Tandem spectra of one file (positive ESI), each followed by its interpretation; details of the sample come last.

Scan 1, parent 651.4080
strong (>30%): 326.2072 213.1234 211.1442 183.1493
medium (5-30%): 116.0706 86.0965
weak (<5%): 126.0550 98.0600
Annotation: Composition C32H55N6O8+; not identified further. Likely class: Polypeptides. It comes off at 0.6 min.
Fragment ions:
- 86.0965 C5H12N+
- 116.0706 C5H10NO2+
- 183.1493 C10H19N2O+
- 211.1442 C11H19N2O2+
- 213.1234 C10H17N2O3+
- 326.2072 C16H28N3O4+

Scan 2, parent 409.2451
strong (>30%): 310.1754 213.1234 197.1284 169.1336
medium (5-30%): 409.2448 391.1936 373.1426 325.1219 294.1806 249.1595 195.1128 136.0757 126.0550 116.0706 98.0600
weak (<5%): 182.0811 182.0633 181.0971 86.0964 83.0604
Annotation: Ion C20H33N4O5+, likely [M+H]+ of C20H32N4O5; structure open. Likely class: Polypeptides. It comes off at 0.7 min.
Fragment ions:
- 98.0600 C5H8NO+
- 116.0706 C5H10NO2+
- 126.0550 C6H8NO2+
- 136.0757 C8H10NO+
- 169.1336 C9H17N2O+
- 182.0811 C9H12NO3+
- 195.1128 C10H15N2O2+
- 197.1284 C10H17N2O2+
- 213.1234 C10H17N2O3+
- 249.1595 C14H21N2O2+
- 294.1806 C15H24N3O3+
- 310.1754 C15H24N3O4+ (loss of C5H9NO)
- 409.2448 precursor
Possible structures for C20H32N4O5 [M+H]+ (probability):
- CC(C)C(N)C(=O)N1CCCC1C(=O)N1CCCC1C(=O)N1CCCC1C(=O)O (in silico) 22%
- not listed 78%

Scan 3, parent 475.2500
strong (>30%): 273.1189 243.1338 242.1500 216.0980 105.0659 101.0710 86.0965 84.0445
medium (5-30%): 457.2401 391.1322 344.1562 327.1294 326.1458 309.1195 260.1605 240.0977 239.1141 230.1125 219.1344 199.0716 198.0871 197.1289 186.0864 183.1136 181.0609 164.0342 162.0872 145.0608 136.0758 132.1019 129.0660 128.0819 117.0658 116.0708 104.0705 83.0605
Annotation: Ion C19H35N6O8+, likely [M+H]+ of C19H34N6O8; structure open. It comes off at 0.8 min.
Fragment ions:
- 83.0605 C4H7N2+
- 84.0445 C4H6NO+
- 86.0965 C5H12N+
- 101.0710 C4H9N2O+
- 104.0705 C4H10NO2+
- 105.0659 C3H9N2O2+
- 116.0708 C5H10NO2+
- 117.0658 C4H9N2O2+
- 128.0819 C5H10N3O+
- 129.0660 C5H9N2O2+
- 132.1019 C6H14NO2+
- 136.0758 C8H10NO+
- 145.0608 C5H9N2O3+
- 162.0872 C5H12N3O3+
- 164.0342 C8H6NO3+
- 181.0609 C8H9N2O3+
- 183.1136 C9H15N2O2+
- 186.0864 C7H12N3O3+
- 197.1289 C10H17N2O2+
- 198.0871 C8H12N3O3+
- 216.0980 C8H14N3O4+
- 230.1125 C9H16N3O4+
- 240.0977 C10H14N3O4+
- 242.1500 C11H20N3O3+
- 260.1605 C11H22N3O4+
- 273.1189 C10H17N4O5+
- 309.1195 C15H19NO6+•
- 326.1458 C13H20N5O5+
- 327.1294 C13H19N4O6+
- 344.1562 C13H22N5O6+
- 457.2401 C19H33N6O7+ (loss of H2O)

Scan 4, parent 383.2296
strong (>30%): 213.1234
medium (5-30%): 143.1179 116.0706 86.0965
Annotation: Ion C18H31N4O5+, likely [M+H]+ of C18H30N4O5; structure open. It comes off at 1.2 min.
Fragment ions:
- 86.0965 C5H12N+
- 116.0706 C5H10NO2+
- 143.1179 C7H15N2O+
- 213.1234 C10H17N2O3+
Possible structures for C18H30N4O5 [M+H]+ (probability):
- CCC(C)C(NC(=O)CN)C(=O)N1CCCC1C(=O)N1CCCC1C(=O)O (in silico) 9%
- CC(C)CC(NC(=O)CN)C(=O)N1CCCC1C(=O)N1CCCC1C(=O)O (in silico) 8%
- Ala-Val-Pro-Pro, CC(N)C(=O)NC(C(=O)N1CCCC1C(=O)N1CCCC1C(=O)O)C(C)C 3%
- not listed 80%

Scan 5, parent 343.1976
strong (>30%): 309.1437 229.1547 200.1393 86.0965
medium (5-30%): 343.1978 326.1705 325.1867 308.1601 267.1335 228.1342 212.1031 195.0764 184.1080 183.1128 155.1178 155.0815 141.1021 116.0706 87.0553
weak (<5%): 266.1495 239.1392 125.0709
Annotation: Ion C15H27N4O5+, likely [M+H]+ of C15H26N4O5; structure open. It comes off at 1.2 min.
Fragment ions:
- 86.0965 C5H12N+
- 87.0553 C3H7N2O+
- 116.0706 C5H10NO2+
- 141.1021 C7H13N2O+
- 155.0815 C7H11N2O2+
- 155.1178 C8H15N2O+
- 183.1128 C9H15N2O2+
- 184.1080 C8H14N3O2+
- 195.0764 C9H11N2O3+
- 200.1393 C9H18N3O2+
- 212.1031 C9H14N3O3+
- 228.1342 C10H18N3O3+
- 229.1547 C11H21N2O3+
- 267.1335 C13H19N2O4+ (loss of C2H8N2O)
- 308.1601 C15H22N3O4+ (loss of H2O + NH3)
- 325.1867 C15H25N4O4+ (loss of H2O)
- 326.1705 C15H24N3O5+ (loss of NH3)
- 343.1978 precursor

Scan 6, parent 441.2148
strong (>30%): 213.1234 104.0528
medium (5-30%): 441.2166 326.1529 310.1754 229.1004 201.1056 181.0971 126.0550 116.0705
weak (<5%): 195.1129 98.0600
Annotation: Ion C20H33N4O5S+, likely [M+H]+ of C20H32N4O5S; structure open. It comes off at 1.2 min.
Fragment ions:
- 98.0600 C5H8NO+
- 104.0528 C4H10NS+
- 116.0705 C5H10NO2+
- 126.0550 C6H8NO2+
- 181.0971 C9H13N2O2+
- 195.1129 C10H15N2O2+
- 201.1056 C9H17N2OS+
- 213.1234 C10H17N2O3+
- 310.1754 C15H24N3O4+
- 326.1529 C15H24N3O3S+
- 441.2166 precursor
Possible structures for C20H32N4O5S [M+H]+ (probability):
- CSCCC(N)C(=O)N1CCCC1C(=O)N1CCCC1C(=O)N1CCCC1C(=O)O (in silico) 22%
- not listed 78%

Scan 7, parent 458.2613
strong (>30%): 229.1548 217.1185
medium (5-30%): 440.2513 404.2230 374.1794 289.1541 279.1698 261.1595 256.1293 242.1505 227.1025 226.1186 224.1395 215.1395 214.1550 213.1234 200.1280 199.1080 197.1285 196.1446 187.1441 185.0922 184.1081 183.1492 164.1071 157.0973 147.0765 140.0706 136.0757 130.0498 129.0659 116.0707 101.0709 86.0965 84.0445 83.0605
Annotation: Ion C20H36N5O7+, likely [M+H]+ of C20H35N5O7; structure open. It comes off at 1.4 min.
Fragment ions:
- 83.0605 C4H7N2+
- 84.0445 C4H6NO+
- 86.0965 C5H12N+
- 101.0709 C4H9N2O+
- 116.0707 C5H10NO2+
- 129.0659 C5H9N2O2+
- 130.0498 C5H8NO3+
- 136.0757 C8H10NO+
- 140.0706 C7H10NO2+
- 147.0765 C5H11N2O3+
- 157.0973 C7H13N2O2+
- 164.1071 C10H14NO+
- 183.1492 C10H19N2O+
- 184.1081 C8H14N3O2+
- 185.0922 C8H13N2O3+
- 187.1441 C9H19N2O2+
- 196.1446 C10H18N3O+
- 197.1285 C10H17N2O2+
- 199.1080 C9H15N2O3+
- 200.1280 C10H18NO3+
- 213.1234 C10H17N2O3+
- 214.1550 C10H20N3O2+
- 215.1395 C10H19N2O3+
- 217.1185 C9H17N2O4+
- 224.1395 C11H18N3O2+
- 226.1186 C10H16N3O3+
- 227.1025 C10H15N2O4+
- 229.1548 C11H21N2O3+
- 242.1505 C11H20N3O3+
- 256.1293 C11H18N3O4+
- 261.1595 C15H21N2O2+
- 279.1698 C15H23N2O3+
- 374.1794 C15H26N4O7+•
- 440.2513 C20H34N5O6+ (loss of H2O)

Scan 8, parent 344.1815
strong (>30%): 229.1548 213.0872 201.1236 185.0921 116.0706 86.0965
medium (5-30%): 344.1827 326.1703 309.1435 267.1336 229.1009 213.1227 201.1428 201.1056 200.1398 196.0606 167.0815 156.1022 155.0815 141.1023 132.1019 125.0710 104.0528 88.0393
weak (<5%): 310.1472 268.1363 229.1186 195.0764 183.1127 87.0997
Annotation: Ion C15H26N3O6+, likely [M+H]+ of C15H25N3O6; structure open. It comes off at 1.4 min.
Fragment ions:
- 86.0965 C5H12N+
- 88.0393 C3H6NO2+
- 116.0706 C5H10NO2+
- 125.0710 C6H9N2O+
- 132.1019 C6H14NO2+
- 141.1023 C7H13N2O+
- 155.0815 C7H11N2O2+
- 156.1022 C8H14NO2+
- 167.0815 C8H11N2O2+
- 183.1127 C9H15N2O2+
- 185.0921 C8H13N2O3+
- 196.0606 C9H10NO4+
- 200.1398 C9H18N3O2+
- 201.1236 C9H17N2O3+
- 213.0872 C9H13N2O4+
- 213.1227 C10H17N2O3+
- 229.1186 C10H17N2O4+
- 229.1548 C11H21N2O3+
- 267.1336 C13H19N2O4+ (loss of C2H7NO2)
- 309.1435 C15H21N2O5+ (loss of H2O + NH3)
- 326.1703 C15H24N3O5+ (loss of H2O)
- 344.1827 precursor

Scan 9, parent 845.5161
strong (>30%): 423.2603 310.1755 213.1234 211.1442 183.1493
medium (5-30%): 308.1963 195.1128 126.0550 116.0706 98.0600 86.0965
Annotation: Composition C42H69N8O10+; not identified further. It comes off at 1.5 min.
Fragment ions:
- 86.0965 C5H12N+
- 98.0600 C5H8NO+
- 116.0706 C5H10NO2+
- 126.0550 C6H8NO2+
- 183.1493 C10H19N2O+
- 195.1128 C10H15N2O2+
- 211.1442 C11H19N2O2+
- 213.1234 C10H17N2O3+
- 308.1963 C16H26N3O3+

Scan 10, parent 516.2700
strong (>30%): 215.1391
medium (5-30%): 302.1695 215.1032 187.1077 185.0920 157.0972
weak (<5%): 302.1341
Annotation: Ion C22H38N5O9+, likely [M+H]+ of C22H37N5O9; structure open. Likely class: Polypeptides. It comes off at 1.7 min.
Fragment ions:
- 157.0972 C7H13N2O2+
- 185.0920 C8H13N2O3+
- 187.1077 C8H15N2O3+
- 215.1032 C9H15N2O4+
- 215.1391 C10H19N2O3+
- 302.1695 C13H24N3O5+
Possible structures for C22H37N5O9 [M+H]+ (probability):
- CC(C)C(NC(=O)C1CCCN1C(=O)C(CO)NC(=O)C(NC(=O)C(N)CC(=O)O)C(C)C)C(=O)O (in silico) 12%
- not listed 88%

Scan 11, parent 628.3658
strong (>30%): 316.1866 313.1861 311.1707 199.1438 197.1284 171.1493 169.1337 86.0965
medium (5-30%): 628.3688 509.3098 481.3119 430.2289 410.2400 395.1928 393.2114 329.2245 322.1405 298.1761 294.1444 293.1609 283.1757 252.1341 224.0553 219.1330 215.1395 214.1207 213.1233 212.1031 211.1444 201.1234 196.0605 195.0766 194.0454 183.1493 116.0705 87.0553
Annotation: Ion C28H50N7O9+, likely [M+H]+ of C28H49N7O9; structure open. Likely class: Polypeptides. It comes off at 1.8 min.
Fragment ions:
- 86.0965 C5H12N+
- 87.0553 C3H7N2O+
- 116.0705 C5H10NO2+
- 169.1337 C9H17N2O+
- 171.1493 C9H19N2O+
- 183.1493 C10H19N2O+
- 195.0766 C9H11N2O3+
- 197.1284 C10H17N2O2+
- 199.1438 C10H19N2O2+
- 201.1234 C9H17N2O3+
- 211.1444 C11H19N2O2+
- 212.1031 C9H14N3O3+
- 213.1233 C10H17N2O3+
- 215.1395 C10H19N2O3+
- 219.1330 C9H19N2O4+
- 252.1341 C12H18N3O3+
- 395.1928 C18H27N4O6+
- 430.2289 C18H32N5O7+
- 509.3098 C24H41N6O6+
- 628.3688 precursor

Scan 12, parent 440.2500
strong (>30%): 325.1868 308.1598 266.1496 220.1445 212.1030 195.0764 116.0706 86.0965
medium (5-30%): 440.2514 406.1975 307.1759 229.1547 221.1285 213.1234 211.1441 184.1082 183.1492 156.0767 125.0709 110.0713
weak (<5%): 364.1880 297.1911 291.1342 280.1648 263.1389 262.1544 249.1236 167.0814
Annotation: Ion C20H34N5O6+, likely [M+H]+ of C20H33N5O6; structure open. Likely class: Polypeptides. It comes off at 1.9 min.
Fragment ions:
- 86.0965 C5H12N+
- 110.0713 C5H8N3+
- 116.0706 C5H10NO2+
- 125.0709 C6H9N2O+
- 156.0767 C6H10N3O2+
- 183.1492 C10H19N2O+
- 184.1082 C8H14N3O2+
- 195.0764 C9H11N2O3+
- 211.1441 C11H19N2O2+
- 212.1030 C9H14N3O3+
- 213.1234 C10H17N2O3+
- 220.1445 C12H18N3O+
- 221.1285 C12H17N2O2+
- 229.1547 C11H21N2O3+
- 249.1236 C13H17N2O3+
- 262.1544 C14H20N3O2+
- 266.1496 C13H20N3O3+
- 307.1759 C15H23N4O3+
- 308.1598 C15H22N3O4+
- 325.1868 C15H25N4O4+
- 440.2514 precursor
Possible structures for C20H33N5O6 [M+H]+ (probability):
- CC(C)CC(NC(=O)C1CCCN1C(=O)C(N)CC(N)=O)C(=O)N1CCCC1C(=O)O (in silico) 7%
- CCC(C)C(NC(=O)C1CCCN1C(=O)C(N)CC(N)=O)C(=O)N1CCCC1C(=O)O (in silico) 4%
- not listed 89%

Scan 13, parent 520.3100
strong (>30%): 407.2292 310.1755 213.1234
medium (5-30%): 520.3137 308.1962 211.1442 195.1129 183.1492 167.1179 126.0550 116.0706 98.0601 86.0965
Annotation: Ion C26H42N5O6+, likely [M+H]+ of C26H41N5O6; structure open. It comes off at 1.9 min.
Fragment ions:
- 86.0965 C5H12N+
- 98.0601 C5H8NO+
- 116.0706 C5H10NO2+
- 126.0550 C6H8NO2+
- 167.1179 C9H15N2O+
- 183.1492 C10H19N2O+
- 195.1129 C10H15N2O2+
- 211.1442 C11H19N2O2+
- 213.1234 C10H17N2O3+
- 308.1962 C16H26N3O3+
- 310.1755 C15H24N3O4+
- 407.2292 C20H31N4O5+
- 520.3137 precursor
Possible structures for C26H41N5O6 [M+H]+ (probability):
- CCC(C)C(N)C(=O)N1CCCC1C(=O)N1CCCC1C(=O)N1CCCC1C(=O)N1CCCC1C(=O)O (in silico) 12%
- CC(C)CC(N)C(=O)N1CCCC1C(=O)N1CCCC1C(=O)N1CCCC1C(=O)N1CCCC1C(=O)O (in silico) 8%
- not listed 80%

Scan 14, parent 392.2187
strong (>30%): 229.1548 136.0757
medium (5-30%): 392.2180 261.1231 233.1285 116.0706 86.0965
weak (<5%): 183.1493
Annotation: Composition C20H30N3O5+; not identified further. It comes off at 2.1 min.
Fragment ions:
- 86.0965 C5H12N+
- 116.0706 C5H10NO2+
- 136.0757 C8H10NO+
- 229.1548 C11H21N2O3+
- 233.1285 C13H17N2O2+
- 261.1231 C14H17N2O3+
- 392.2180 precursor

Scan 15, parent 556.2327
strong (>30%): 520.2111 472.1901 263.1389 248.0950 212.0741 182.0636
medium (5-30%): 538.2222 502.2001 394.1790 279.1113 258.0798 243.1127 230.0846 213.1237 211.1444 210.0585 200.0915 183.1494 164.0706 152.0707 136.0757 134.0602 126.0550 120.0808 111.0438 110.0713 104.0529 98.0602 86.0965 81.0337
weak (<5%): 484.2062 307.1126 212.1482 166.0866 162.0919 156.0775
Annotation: Ion C25H38N3O9S+, likely [M+H]+ of C25H37N3O9S; structure open. It comes off at 2.3 min.
Fragment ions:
- 81.0337 C5H5O+
- 86.0965 C5H12N+
- 98.0602 C5H8NO+
- 104.0529 C4H10NS+
- 110.0713 C5H8N3+
- 111.0438 C6H7O2+
- 120.0808 C8H10N+
- 126.0550 C6H8NO2+
- 134.0602 C8H8NO+
- 136.0757 C8H10NO+
- 152.0707 C8H10NO2+
- 156.0775 C6H10N3O2+
- 162.0919 C10H12NO+
- 164.0706 C9H10NO2+
- 166.0866 C9H12NO2+
- 182.0636 C9H12NOS+
- 183.1494 C10H19N2O+
- 200.0915 C9H14NO4+
- 210.0585 C10H12NO2S+
- 211.1444 C11H19N2O2+
- 212.0741 C10H14NO2S+
- 213.1237 C10H17N2O3+
- 230.0846 C10H16NO3S+
- 243.1127 C14H15N2O2+
- 248.0950 C10H18NO4S+
- 258.0798 C11H16NO4S+
- 263.1389 C14H19N2O3+
- 279.1113 C17H15N2O2+
- 394.1790 C19H28N3O4S+
- 472.1901 C24H30N3O5S+ (loss of CH8O4)
- 484.2062 C25H30N3O7+ (loss of H8O2S)
- 502.2001 C25H32N3O6S+ (loss of 3 H2O)
- 520.2111 C25H34N3O7S+ (loss of 2 H2O)
- 538.2222 C25H36N3O8S+ (loss of H2O)

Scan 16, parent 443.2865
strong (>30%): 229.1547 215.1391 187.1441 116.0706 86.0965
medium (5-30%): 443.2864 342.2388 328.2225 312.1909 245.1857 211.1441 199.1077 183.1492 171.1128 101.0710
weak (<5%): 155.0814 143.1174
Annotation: Ion C21H39N4O6+, likely [M+H]+ of C21H38N4O6; structure open. It comes off at 2.3 min.
Fragment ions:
- 86.0965 C5H12N+
- 101.0710 C4H9N2O+
- 116.0706 C5H10NO2+
- 155.0814 C7H11N2O2+
- 171.1128 C8H15N2O2+
- 183.1492 C10H19N2O+
- 187.1441 C9H19N2O2+
- 199.1077 C9H15N2O3+
- 211.1441 C11H19N2O2+
- 215.1391 C10H19N2O3+
- 229.1547 C11H21N2O3+
- 245.1857 C12H25N2O3+
- 312.1909 C15H26N3O4+
- 328.2225 C16H30N3O4+
- 342.2388 C17H32N3O4+
- 443.2864 precursor

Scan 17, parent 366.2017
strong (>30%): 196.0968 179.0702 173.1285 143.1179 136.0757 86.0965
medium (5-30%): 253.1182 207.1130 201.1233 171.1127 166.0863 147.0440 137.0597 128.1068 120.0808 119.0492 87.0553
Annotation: Ion C18H28N3O5+, likely [M+H]+ of C18H27N3O5; structure open. It comes off at 2.4 min.
Fragment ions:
- 86.0965 C5H12N+
- 87.0553 C3H7N2O+
- 119.0492 C8H7O+
- 120.0808 C8H10N+
- 128.1068 C7H14NO+
- 136.0757 C8H10NO+
- 137.0597 C8H9O2+
- 143.1179 C7H15N2O+
- 147.0440 C9H7O2+
- 166.0863 C9H12NO2+
- 171.1127 C8H15N2O2+
- 173.1285 C8H17N2O2+
- 179.0702 C10H11O3+
- 196.0968 C10H14NO3+
- 201.1233 C9H17N2O3+
- 207.1130 C11H15N2O2+
- 253.1182 C12H17N2O4+

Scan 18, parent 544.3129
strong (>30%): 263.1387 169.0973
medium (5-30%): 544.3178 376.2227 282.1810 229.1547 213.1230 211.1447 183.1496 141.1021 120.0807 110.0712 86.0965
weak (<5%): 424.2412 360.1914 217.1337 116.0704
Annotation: Ion C28H42N5O6+, likely [M+H]+ of C28H41N5O6; structure open. It comes off at 2.9 min.
Fragment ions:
- 86.0965 C5H12N+
- 110.0712 C5H8N3+
- 120.0807 C8H10N+
- 141.1021 C7H13N2O+
- 169.0973 C8H13N2O2+
- 183.1496 C10H19N2O+
- 211.1447 C11H19N2O2+
- 213.1230 C10H17N2O3+
- 229.1547 C11H21N2O3+
- 263.1387 C14H19N2O3+
- 282.1810 C14H24N3O3+
- 360.1914 C19H26N3O4+
- 376.2227 C20H30N3O4+
- 424.2412 C21H34N3O6+
- 544.3178 precursor

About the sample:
Source: Zea mays
Acquired on: Q-Exactive
Study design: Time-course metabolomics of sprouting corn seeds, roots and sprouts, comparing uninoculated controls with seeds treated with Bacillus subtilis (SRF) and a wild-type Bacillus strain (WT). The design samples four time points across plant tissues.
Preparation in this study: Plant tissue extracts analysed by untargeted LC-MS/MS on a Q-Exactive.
Run details: material: seed; time: time point T2; treatment: uninoculated control
Project: Corn Time Laps II
